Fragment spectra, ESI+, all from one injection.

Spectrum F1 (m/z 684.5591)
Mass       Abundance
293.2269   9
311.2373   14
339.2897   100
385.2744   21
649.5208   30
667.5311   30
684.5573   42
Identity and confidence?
Lipid: DG 18:1_22:6 (C43H70O5, [M+NH4]+). It comes off at 453 s.
Peak assignments: m/z 293.2269 C22H29+ | m/z 311.2373 C22H31O+ | m/z 339.2897 C21H39O3+ | m/z 385.2744 C25H37O3+ | m/z 649.5208 C43H69O4+ | m/z 667.5311 C43H71O5+ | m/z 684.5573 precursor

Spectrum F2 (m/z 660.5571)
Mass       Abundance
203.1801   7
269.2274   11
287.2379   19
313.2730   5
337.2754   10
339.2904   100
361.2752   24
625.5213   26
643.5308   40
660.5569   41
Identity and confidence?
Fragments are those of a diacylglycerol. Mass fits DG 18:1_20:4, C41H70O5, as [M+NH4]+. Chain lengths come from the fragments; sn-positions and double-bond positions are open. It comes off at 455 s.
Peak assignments: m/z 203.1801 C15H23+ | m/z 269.2274 C20H29+ | m/z 287.2379 C20H31O+ | m/z 313.2730 C19H37O3+ | m/z 339.2904 C21H39O3+ | m/z 361.2752 C23H37O3+ | m/z 625.5213 C41H69O4+ | m/z 643.5308 C41H71O5+ | m/z 660.5569 precursor

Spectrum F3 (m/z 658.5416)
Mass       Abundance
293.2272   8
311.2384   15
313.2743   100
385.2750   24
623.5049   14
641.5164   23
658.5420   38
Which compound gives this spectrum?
DG 16:0_22:6, C41H68O5, [M+NH4]+; diacylglycerol by its class-specific fragments. It comes off at 445 s.
Peak assignments: m/z 293.2272 C22H29+ | m/z 311.2384 C22H31O+ | m/z 313.2743 C19H37O3+ | m/z 385.2750 C25H37O3+ | m/z 623.5049 C41H67O4+ | m/z 641.5164 C41H69O5+ | m/z 658.5420 precursor

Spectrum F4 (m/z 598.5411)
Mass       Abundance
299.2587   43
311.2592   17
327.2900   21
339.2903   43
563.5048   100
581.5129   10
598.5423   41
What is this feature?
Lipid: DG 33:1 (C36H68O5, [M+NH4]+). It comes off at 455 s.
Peak assignments: m/z 299.2587 C18H35O3+ | m/z 311.2592 C19H35O3+ | m/z 327.2900 C20H39O3+ | m/z 339.2903 C21H39O3+ | m/z 563.5048 C36H67O4+ | m/z 581.5129 C36H69O5+ | m/z 598.5423 precursor

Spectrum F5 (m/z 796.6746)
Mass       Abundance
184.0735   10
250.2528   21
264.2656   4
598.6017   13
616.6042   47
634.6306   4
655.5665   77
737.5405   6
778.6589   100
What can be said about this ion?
Ion C47H90NO8+, likely [M+H]+ of C47H89NO8; structure open. It comes off at 460 s.
Peak assignments: m/z 250.2528 C17H32N+ | m/z 598.6017 C42H78O+• | m/z 616.6042 C41H78NO2+ | m/z 634.6306 C45H80N+ | m/z 778.6589 C47H88NO7+

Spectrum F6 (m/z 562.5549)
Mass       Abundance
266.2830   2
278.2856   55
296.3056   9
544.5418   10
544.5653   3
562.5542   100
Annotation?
Composition C37H72NO2+; not identified further. Class: Sphingolipids. It comes off at 457 s.
Peak assignments: m/z 266.2830 C18H36N+ | m/z 278.2856 C19H36N+ | m/z 544.5418 C37H70NO+ | m/z 562.5542 precursor

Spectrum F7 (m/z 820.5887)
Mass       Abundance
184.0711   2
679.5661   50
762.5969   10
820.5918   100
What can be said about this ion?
Lipid: PE 42:6 (C47H82NO8P, [M+H]+). Only the total of carbons and double bonds is known. It comes off at 448 s.
Peak assignments: m/z 679.5661 C45H75O4+ | m/z 820.5918 precursor

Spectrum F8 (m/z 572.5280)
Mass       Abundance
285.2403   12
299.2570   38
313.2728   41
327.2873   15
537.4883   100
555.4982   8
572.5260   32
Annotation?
[M+NH4]+ of DG 31:0, C34H66O5 (rule-based lipid annotation). Sum composition; the individual chains are not resolved. It comes off at 452 s.
Peak assignments: m/z 285.2403 C17H33O3+ | m/z 299.2570 C18H35O3+ | m/z 313.2728 C19H37O3+ | m/z 327.2873 C20H39O3+ | m/z 537.4883 C34H65O4+ | m/z 555.4982 C34H67O5+ | m/z 572.5260 precursor

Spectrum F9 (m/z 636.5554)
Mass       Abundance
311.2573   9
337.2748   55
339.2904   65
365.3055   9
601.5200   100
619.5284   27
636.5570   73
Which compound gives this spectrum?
Level 3: DG 18:1_18:2 | C39H70O5 | [M+NH4]+. It comes off at 457 s.
Peak assignments: m/z 311.2573 C19H35O3+ | m/z 337.2748 C21H37O3+ | m/z 339.2904 C21H39O3+ | m/z 365.3055 C23H41O3+ | m/z 601.5200 C39H69O4+ | m/z 619.5284 C39H71O5+ | m/z 636.5570 precursor

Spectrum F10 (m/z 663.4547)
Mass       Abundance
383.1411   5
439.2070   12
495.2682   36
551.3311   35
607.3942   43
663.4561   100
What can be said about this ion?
C42H63O4P, seen as [M+H]+. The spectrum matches Tris(2,4-di-tert-butylphenyl)phosphate, CC(C)(C)c1ccc(OP(=O)(Oc2ccc(C(C)(C)C)cc2C(C)(C)C)Oc2ccc(C(C)(C)C)cc2C(C)(C)C)c(C(C)(C)C)c1 (MSI level 2). (Organic acids and derivatives > Organic phosphoric acids and derivatives). It comes off at 460 s.
Peak assignments: m/z 383.1411 C22H24O4P+ | m/z 495.2682 C30H40O4P+ | m/z 551.3311 C34H48O4P+ | m/z 607.3942 C38H56O4P+ | m/z 663.4561 precursor

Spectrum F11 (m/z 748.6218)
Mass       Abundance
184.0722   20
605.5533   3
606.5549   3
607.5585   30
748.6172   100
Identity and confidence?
Level 3: PC O-34:0 | C42H86NO7P | [M+H]+. It comes off at 453 s.
Peak assignments: m/z 184.0722 C5H15NO4P+ | m/z 605.5533 C39H73O4+ | m/z 606.5549 C35H77NO4P+ | m/z 748.6172 precursor

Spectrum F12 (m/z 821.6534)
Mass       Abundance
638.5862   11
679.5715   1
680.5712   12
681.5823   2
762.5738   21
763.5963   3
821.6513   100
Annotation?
Ion C46H91N2NaO6P+, likely [M+Na]+ of C46H91N2O6P; structure open. Class: Sphingolipids. It comes off at 448 s.
Peak assignments: m/z 762.5738 C43H82NNaO6P+ | m/z 763.5963 C44H85NaO6P+ | m/z 821.6513 precursor

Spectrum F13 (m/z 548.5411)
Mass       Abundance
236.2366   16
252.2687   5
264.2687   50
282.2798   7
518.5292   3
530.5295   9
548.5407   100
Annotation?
Composition C36H70NO2+; not identified further. Class: Sphingolipids. It comes off at 447 s.
Peak assignments: m/z 236.2366 C16H30N+ | m/z 252.2687 C17H34N+ | m/z 264.2687 C18H34N+ | m/z 282.2798 C18H36NO+ | m/z 518.5292 C35H68NO+ | m/z 530.5295 C36H68NO+ | m/z 548.5407 precursor

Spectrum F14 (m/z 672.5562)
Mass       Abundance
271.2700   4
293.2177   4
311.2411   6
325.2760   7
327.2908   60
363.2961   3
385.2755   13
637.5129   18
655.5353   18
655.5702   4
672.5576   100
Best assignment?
DG 17:0_22:6, C42H70O5, [M+NH4]+; diacylglycerol by its class-specific fragments. It comes off at 457 s.
Peak assignments: m/z 325.2760 C23H35N+• | m/z 327.2908 C20H39O3+ | m/z 385.2755 C25H37O3+ | m/z 672.5576 precursor

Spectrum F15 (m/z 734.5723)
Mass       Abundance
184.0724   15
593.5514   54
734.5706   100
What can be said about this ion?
Composition C40H81NO8P+; not identified further. Class: Glycerophospholipids. It comes off at 447 s.
Peak assignments: m/z 184.0724 C5H15NO4P+ | m/z 593.5514 C38H73O4+ | m/z 734.5706 precursor

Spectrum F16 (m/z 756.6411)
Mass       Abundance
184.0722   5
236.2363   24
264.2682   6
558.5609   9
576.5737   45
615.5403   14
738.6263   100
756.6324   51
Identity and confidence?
Ion C44H86NO8+, likely [M+H]+ of C44H85NO8; structure open. Class: Sphingolipids. It comes off at 446 s.
Peak assignments: m/z 236.2363 C16H30N+ | m/z 264.2682 C18H34N+ | m/z 558.5609 C38H72NO+ | m/z 576.5737 C38H74NO2+ | m/z 738.6263 C44H84NO7+ | m/z 756.6324 precursor

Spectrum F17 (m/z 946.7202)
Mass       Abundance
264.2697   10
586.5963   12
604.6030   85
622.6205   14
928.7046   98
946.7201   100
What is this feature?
Ion C52H100NO13+, likely [M+H]+ of C52H99NO13; structure open. Class: Sphingolipids. It comes off at 459 s.
Peak assignments: m/z 264.2697 C18H34N+ | m/z 604.6030 C40H78NO2+ | m/z 928.7046 C52H98NO12+ | m/z 946.7201 precursor

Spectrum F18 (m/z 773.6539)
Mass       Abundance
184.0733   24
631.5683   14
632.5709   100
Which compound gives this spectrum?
[M+H]+ of SM 39:1;O2, C44H89N2O6P. It comes off at 446 s.
Peak assignments: m/z 184.0733 C5H15NO4P+ | m/z 632.5709 C37H79NO4P+

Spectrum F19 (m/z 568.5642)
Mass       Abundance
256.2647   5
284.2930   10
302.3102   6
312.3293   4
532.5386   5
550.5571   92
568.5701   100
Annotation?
[M+H]+ of Cer 36:0;O2, C36H73NO3; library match, given at the level the spectrum supports. Class: ceramide. It comes off at 459 s.
Peak assignments: m/z 256.2647 C16H34NO+ | m/z 284.2930 C18H38NO+ | m/z 550.5571 C36H72NO2+ | m/z 568.5701 precursor

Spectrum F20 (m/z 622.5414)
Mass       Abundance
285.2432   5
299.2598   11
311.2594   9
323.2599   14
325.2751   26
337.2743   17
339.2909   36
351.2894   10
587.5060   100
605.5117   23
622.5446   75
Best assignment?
Fragments are those of a diacylglycerol. Mass fits DG 35:3, C38H68O5, as [M+NH4]+. Only the total of carbons and double bonds is known. It comes off at 450 s.
Peak assignments: m/z 285.2432 C17H33O3+ | m/z 311.2594 C19H35O3+ | m/z 325.2751 C20H37O3+ | m/z 337.2743 C21H37O3+ | m/z 339.2909 C21H39O3+ | m/z 351.2894 C22H39O3+ | m/z 587.5060 C38H67O4+ | m/z 605.5117 C38H69O5+ | m/z 622.5446 precursor

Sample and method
Sample origin: Homo sapiens
Material: cells
Genotype: LOC antisense knockdown
Method: positive mode QTOF
Strain: HuH-7_Lok
Time: 24 hours
Treatment: BSA-oleic acid
Medium: delipidated serum DMEM
Dose: 200 uM
Title: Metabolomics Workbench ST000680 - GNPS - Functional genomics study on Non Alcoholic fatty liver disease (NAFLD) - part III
